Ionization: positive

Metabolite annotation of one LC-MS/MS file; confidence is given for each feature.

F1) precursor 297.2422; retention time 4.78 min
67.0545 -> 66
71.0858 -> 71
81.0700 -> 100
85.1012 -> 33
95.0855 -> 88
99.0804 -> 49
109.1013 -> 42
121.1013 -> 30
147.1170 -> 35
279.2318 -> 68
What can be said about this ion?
The ion is C18H33O3+.
Peak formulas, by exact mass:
m/z 67.0545 C5H7+
m/z 71.0858 C5H11+
m/z 81.0700 C6H9+
m/z 85.1012 C6H13+
m/z 95.0855 C7H11+
m/z 99.0804 C6H11O+ (loss of C12H22O2)
m/z 109.1013 C8H13+ (loss of C10H20O3)
m/z 121.1013 C9H13+ (loss of C9H20O3)
m/z 147.1170 C11H15+ (loss of C7H18O3)
m/z 279.2318 C18H31O2+ (loss of H2O)

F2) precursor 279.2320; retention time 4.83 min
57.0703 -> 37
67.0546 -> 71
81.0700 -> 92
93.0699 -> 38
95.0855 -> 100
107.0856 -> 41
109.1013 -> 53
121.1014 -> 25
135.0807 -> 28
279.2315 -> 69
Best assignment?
The ion is C18H31O2+. Class: Fatty Acyls.
Peak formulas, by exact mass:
m/z 57.0703 C4H9+
m/z 67.0546 C5H7+
m/z 81.0700 C6H9+ (loss of C12H22O2)
m/z 93.0699 C7H9+ (loss of C11H22O2)
m/z 95.0855 C7H11+ (loss of C11H20O2)
m/z 107.0856 C8H11+ (loss of C10H20O2)
m/z 109.1013 C8H13+ (loss of C10H18O2)
m/z 121.1014 C9H13+ (loss of C9H18O2)
m/z 135.0807 C9H11O+ (loss of C9H20O)
m/z 279.2315 precursor

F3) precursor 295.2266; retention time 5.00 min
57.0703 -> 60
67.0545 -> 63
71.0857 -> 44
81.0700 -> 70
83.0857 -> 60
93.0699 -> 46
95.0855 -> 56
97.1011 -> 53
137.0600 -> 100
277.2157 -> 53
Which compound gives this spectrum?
The ion is C18H31O3+.
Peak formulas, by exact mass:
m/z 57.0703 C4H9+
m/z 67.0545 C5H7+
m/z 71.0857 C5H11+
m/z 81.0700 C6H9+
m/z 83.0857 C6H11+
m/z 93.0699 C7H9+
m/z 95.0855 C7H11+
m/z 97.1011 C7H13+ (loss of C11H18O3)
m/z 137.0600 C8H9O2+ (loss of C10H22O)
m/z 277.2157 C18H29O2+ (loss of H2O)

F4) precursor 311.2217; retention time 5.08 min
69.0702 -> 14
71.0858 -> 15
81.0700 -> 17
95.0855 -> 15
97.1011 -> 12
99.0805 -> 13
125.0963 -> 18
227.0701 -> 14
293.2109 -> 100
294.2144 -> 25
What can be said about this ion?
The ion is C18H31O4+.
Peak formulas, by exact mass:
m/z 69.0702 C5H9+
m/z 71.0858 C5H11+
m/z 81.0700 C6H9+
m/z 95.0855 C7H11+
m/z 97.1011 C7H13+
m/z 99.0805 C6H11O+
m/z 125.0963 C8H13O+ (loss of C10H18O3)
m/z 293.2109 C18H29O3+ (loss of H2O)

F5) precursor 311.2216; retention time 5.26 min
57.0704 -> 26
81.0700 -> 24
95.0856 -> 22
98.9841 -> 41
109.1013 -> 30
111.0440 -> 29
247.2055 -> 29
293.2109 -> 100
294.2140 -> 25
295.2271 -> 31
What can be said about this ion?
The ion is C18H31O4+.
Peak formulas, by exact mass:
m/z 57.0704 C4H9+
m/z 81.0700 C6H9+
m/z 95.0856 C7H11+
m/z 109.1013 C8H13+
m/z 111.0440 C6H7O2+
m/z 247.2055 C17H27O+ (loss of CH2O2 + H2O)
m/z 293.2109 C18H29O3+ (loss of H2O)
